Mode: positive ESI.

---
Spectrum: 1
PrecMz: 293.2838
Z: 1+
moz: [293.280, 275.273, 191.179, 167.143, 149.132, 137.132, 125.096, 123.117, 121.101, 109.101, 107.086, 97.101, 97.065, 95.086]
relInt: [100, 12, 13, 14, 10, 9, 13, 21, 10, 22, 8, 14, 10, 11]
assignment: [null, "C20H35+ (H2O lost)", "C14H23+", "C11H19O+", "C11H17+", "C10H17+", "C8H13O+", "C9H15+", "C9H13+", "C8H13+", "C8H11+", "C7H13+", "C6H9O+", "C7H11+"]
-> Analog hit: Lactobacillic acid | CCCCCCC1CC1CCCCCCCCCC(=O)O | [M+H-H2O]+ | delta +14.0157 | +CH2. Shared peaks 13, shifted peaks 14. That gives C20H37O+. Probably one more CH2 (methylated form or homolog); the site is not known. The scaffold is a hypothesis. Eluted at 28.9 min.

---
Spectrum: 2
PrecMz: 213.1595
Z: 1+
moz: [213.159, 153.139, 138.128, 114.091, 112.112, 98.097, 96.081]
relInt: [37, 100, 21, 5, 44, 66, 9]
assignment: ["precursor", "C9H17N2+ (C2H4O2 lost)", "C9H16N+ (C2H5NO2 lost)", "C6H12NO+ (C5H9NO lost)", "C7H14N+", "C6H12N+", "C6H10N+"]
-> Likely formula C11H20N2O2 ([M+H]+, ion C11H21N2O2+). (p = 0.90). Eluted at 29.1 min.

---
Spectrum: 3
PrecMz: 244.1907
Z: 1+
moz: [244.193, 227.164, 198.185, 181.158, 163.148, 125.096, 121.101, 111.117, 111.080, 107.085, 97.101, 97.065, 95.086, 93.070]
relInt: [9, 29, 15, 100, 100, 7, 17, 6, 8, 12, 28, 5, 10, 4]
assignment: ["precursor", "C13H23O3+ (NH3 lost)", "C12H24NO+ (CH2O2 lost)", "C12H21O+ (CH5NO2 lost)", "C12H19+ (CH7NO3 lost)", "C8H13O+", "C9H13+", "C8H15+", "C7H11O+", "C8H11+", "C7H13+", "C6H9O+", "C7H11+", "C7H9+"]
-> The ion is C13H26NO3+. (p = 1.00). Eluted at 29.3 min.

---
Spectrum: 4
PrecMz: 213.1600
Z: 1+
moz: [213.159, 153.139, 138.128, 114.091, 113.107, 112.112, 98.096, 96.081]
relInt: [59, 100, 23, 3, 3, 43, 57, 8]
assignment: ["precursor", "C9H17N2+ (C2H4O2 lost)", "C9H16N+ (C2H5NO2 lost)", null, null, "C7H14N+", "C6H12N+", "C6H10N+"]
-> Likely formula C11H20N2O2 ([M+H]+, ion C11H21N2O2+). (p = 0.90). Eluted at 31.2 min.

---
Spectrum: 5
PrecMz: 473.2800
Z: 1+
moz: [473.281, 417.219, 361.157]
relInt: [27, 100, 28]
assignment: ["precursor", "C24H34O4P+ (C4H8 lost)", "C20H26O4P+"]
-> Likely formula C28H41O4P ([M+H]+, ion C28H42O4P+). Class: Organic phosphoric acids and derivatives. (p = 0.92). Eluted at 30.9 min.
Possible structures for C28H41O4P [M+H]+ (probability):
  CC(C)(C)c1cc2c(c(C(C)(C)C)c1)OP(=O)(O)Oc1c-2cc(C(C)(C)C)cc1C(C)(C)C, p=0.49
  CCCc1cc2c(c(C(C)(C)C)c1)OP(=O)(O)Oc1c(cc(CCC)cc1C(C)(C)C)CC2, p=0.03
  other, p=0.48

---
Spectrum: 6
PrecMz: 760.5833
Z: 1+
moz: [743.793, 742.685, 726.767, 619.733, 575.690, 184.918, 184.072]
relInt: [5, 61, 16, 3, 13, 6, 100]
assignment: [null, null, null, null, null, null, "C5H15NO4P+"]
-> Fragments are those of a phosphatidylcholine. Mass fits PC 34:1, C42H82NO8P, as [M+H]+. Eluted at 32.9 min.

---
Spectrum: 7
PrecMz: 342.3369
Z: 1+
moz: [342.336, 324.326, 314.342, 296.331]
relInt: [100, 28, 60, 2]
assignment: ["precursor", "C21H42NO+ (H2O lost)", "C20H44NO+ (CO lost)", null]
-> Likely formula C21H43NO2 ([M+H]+, ion C21H44NO2+). (p = 0.89). Eluted at 33.2 min.

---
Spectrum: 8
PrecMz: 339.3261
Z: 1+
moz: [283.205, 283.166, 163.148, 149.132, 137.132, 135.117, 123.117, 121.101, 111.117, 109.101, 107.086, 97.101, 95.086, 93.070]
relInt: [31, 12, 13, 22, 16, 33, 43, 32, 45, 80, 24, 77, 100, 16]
assignment: [null, null, "C12H19+", "C11H17+", "C10H17+", "C10H15+", "C9H15+", "C9H13+", "C8H15+", "C8H13+", "C8H11+", "C7H13+", "C7H11+", "C7H9+"]
-> Likely formula C22H42O2 ([M+H]+, ion C22H43O2+). (p = 0.93). Eluted at 33.5 min.

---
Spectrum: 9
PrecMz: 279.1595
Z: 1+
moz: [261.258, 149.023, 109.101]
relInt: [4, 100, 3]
assignment: [null, "C8H5O3+", "C8H13+"]
-> C16H22O4, [M+H]+: Dibutyl phthalate or an isomer (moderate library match). CCCCOC(=O)c1ccccc1C(=O)OCCCC. Eluted at 30.7 min.

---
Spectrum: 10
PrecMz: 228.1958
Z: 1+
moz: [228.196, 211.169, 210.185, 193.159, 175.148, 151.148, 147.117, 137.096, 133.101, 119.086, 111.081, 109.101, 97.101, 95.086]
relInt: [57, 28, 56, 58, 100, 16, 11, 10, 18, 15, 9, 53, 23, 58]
assignment: ["precursor", "C13H23O2+ (NH3 lost)", "C13H24NO+ (H2O lost)", "C13H21O+ (H2O + NH3 lost)", "C13H19+ (2 H2O + NH3 lost)", "C11H19+ (C2H7NO2 lost)", "C11H15+ (C2H11NO2 lost)", null, "C10H13+ (C3H13NO2 lost)", "C9H11+", "C7H11O+", "C8H13+", "C7H13+", "C7H11+"]
-> The ion is C13H26NO2+. Class: Fatty Acyls. (p = 1.00). Eluted at 29.2 min.

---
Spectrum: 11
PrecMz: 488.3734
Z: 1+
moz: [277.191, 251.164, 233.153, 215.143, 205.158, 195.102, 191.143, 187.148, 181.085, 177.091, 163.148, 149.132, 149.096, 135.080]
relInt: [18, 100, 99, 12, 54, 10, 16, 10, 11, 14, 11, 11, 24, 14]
assignment: [null, "C15H23O3+", "C15H21O2+", "C15H19O+", "C14H21O+", "C11H15O3+", "C13H19O+", "C14H19+", "C10H13O3+", "C11H13O2+", "C12H19+", "C11H17+", "C10H13O+", "C9H11O+"]
-> Likely formula C30H46O4 ([M+NH4]+, ion C30H50NO4+). (p = 0.96). Eluted at 31.7 min.

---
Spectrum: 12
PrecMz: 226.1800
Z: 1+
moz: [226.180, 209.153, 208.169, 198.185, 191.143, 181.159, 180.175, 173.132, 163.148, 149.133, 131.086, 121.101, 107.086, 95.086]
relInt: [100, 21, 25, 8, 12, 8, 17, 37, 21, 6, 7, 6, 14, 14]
assignment: ["precursor", "C13H21O2+ (NH3 lost)", "C13H22NO+ (H2O lost)", "C12H24NO+ (CO lost)", "C13H19O+ (H2O + NH3 lost)", "C12H21O+ (CH3NO lost)", "C12H22N+ (CH2O2 lost)", "C13H17+ (2 H2O + NH3 lost)", "C12H19+ (CH5NO2 lost)", "C11H17+ (C2H7NO2 lost)", "C10H11+ (C3H13NO2 lost)", "C9H13+", "C8H11+", "C7H11+"]
-> The ion is C13H24NO2+. (p = 1.00). Eluted at 29.4 min.

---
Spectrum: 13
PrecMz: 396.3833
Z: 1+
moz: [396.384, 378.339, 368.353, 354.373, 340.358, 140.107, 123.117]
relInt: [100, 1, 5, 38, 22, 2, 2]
assignment: ["precursor", null, "C23H46NO2+ (C2H4 lost)", "C23H48NO+ (C2H2O lost)", "C22H46NO+ (C3H4O lost)", "C8H14NO+", "C9H15+"]
-> The ion is C25H50NO2+. (p = 0.98). Eluted at 29.7 min.

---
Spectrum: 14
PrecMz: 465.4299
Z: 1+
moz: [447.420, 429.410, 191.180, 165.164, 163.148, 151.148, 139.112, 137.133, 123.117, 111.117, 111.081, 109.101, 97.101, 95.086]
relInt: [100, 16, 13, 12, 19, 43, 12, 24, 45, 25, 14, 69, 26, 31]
assignment: ["C30H55O2+ (H2O lost)", "C30H53O+ (2 H2O lost)", "C14H23+", "C12H21+", "C12H19+", "C11H19+", "C9H15O+", "C10H17+", "C9H15+", "C8H15+", "C7H11O+", "C8H13+", "C7H13+", "C7H11+"]
-> The ion is C30H57O3+. (p = 0.97). Eluted at 32.4 min.

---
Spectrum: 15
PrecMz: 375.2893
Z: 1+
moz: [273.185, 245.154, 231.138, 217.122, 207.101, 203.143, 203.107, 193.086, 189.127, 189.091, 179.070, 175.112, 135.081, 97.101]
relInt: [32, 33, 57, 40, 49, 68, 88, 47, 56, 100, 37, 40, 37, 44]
assignment: ["C18H25O2+", "C16H21O2+", "C15H19O2+", "C14H17O2+", "C12H15O3+", "C14H19O+", "C13H15O2+", "C11H13O3+", "C13H17O+", "C12H13O2+", "C10H11O3+", "C12H15O+", "C9H11O+", "C7H13+"]
-> Best ion formula, uncertain: C24H39O3+. (p = 0.78). Eluted at 28.4 min.

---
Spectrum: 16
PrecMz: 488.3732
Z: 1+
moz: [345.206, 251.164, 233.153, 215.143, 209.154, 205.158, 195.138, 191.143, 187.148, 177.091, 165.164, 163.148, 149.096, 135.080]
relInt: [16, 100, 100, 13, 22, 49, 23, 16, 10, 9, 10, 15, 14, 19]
assignment: ["C21H29O4+", "C15H23O3+", "C15H21O2+", "C15H19O+", "C13H21O2+", "C14H21O+", "C12H19O2+", "C13H19O+", "C14H19+", "C11H13O2+", "C12H21+", "C12H19+", "C10H13O+", "C9H11O+"]
-> The ion is C30H50NO4+. (p = 0.99). Eluted at 32.8 min.

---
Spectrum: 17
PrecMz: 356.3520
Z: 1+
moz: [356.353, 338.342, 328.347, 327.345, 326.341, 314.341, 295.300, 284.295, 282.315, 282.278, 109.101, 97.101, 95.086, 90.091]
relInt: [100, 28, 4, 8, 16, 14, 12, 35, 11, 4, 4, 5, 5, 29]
assignment: ["precursor", "C22H44NO+ (H2O lost)", null, null, "C21H44NO+ (CH2O lost)", "C20H44NO+ (C2H2O lost)", "C20H39O+ (C2H7NO lost)", "C18H38NO+ (C4H8O lost)", "C19H40N+ (C3H6O2 lost)", "C18H36NO+ (C4H10O lost)", "C8H13+", "C7H13+", "C7H11+", "C4H12NO+"]
-> Likely formula C22H45NO2 ([M+H]+, ion C22H46NO2+). (p = 0.96). Eluted at 33.7 min.

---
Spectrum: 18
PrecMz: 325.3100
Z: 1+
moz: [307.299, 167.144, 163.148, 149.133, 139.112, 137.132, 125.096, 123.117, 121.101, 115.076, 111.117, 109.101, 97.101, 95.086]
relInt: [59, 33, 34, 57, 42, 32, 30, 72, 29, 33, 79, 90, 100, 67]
assignment: ["C21H39O+ (H2O lost)", "C11H19O+", "C12H19+", "C11H17+", "C9H15O+", "C10H17+", "C8H13O+", "C9H15+", "C9H13+", "C6H11O2+", "C8H15+", "C8H13+", "C7H13+", "C7H11+"]
-> Likely formula C21H40O2 ([M+H]+, ion C21H41O2+). (p = 0.91). Eluted at 29.8 min.

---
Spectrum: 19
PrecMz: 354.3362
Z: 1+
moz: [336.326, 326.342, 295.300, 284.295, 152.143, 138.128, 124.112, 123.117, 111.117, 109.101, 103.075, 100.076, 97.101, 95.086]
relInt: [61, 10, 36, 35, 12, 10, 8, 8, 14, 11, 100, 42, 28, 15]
assignment: ["C22H42NO+ (H2O lost)", "C21H44NO+ (CO lost)", "C20H39O+ (C2H5NO lost)", "C18H38NO+ (C4H6O lost)", "C10H18N+", "C9H16N+", "C8H14N+", "C9H15+", "C8H15+", "C8H13+", "C5H11O2+", "C5H10NO+", "C7H13+", "C7H11+"]
-> The ion is C22H44NO2+. (p = 0.99). Eluted at 30.6 min.

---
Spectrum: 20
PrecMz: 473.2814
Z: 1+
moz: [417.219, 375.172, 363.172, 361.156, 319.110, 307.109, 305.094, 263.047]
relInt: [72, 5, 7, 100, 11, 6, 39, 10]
assignment: ["C24H34O4P+ (C4H8 lost)", "C21H28O4P+ (C7H14 lost)", "C20H28O4P+", "C20H26O4P+", "C17H20O4P+", "C16H20O4P+", "C16H18O4P+", "C13H12O4P+"]
-> Likely formula C28H41O4P ([M+H]+, ion C28H42O4P+). Class: Organic phosphoric acids and derivatives. (p = 0.92). Eluted at 29.9 min.
Possible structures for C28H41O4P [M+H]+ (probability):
  CC(C)(C)c1cc2c(c(C(C)(C)C)c1)OP(=O)(O)Oc1c-2cc(C(C)(C)C)cc1C(C)(C)C, p=0.49
  CCCc1cc2c(c(C(C)(C)C)c1)OP(=O)(O)Oc1c(cc(CCC)cc1C(C)(C)C)CC2, p=0.03
  other, p=0.48

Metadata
Source: Homo sapiens
MS platform: LTQ Orbitrap Velos
Method: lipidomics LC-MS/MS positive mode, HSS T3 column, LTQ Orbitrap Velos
Treatment: icMERS-CoV infection
Time: 24 h
Material: primary human airway epithelial cells
Title: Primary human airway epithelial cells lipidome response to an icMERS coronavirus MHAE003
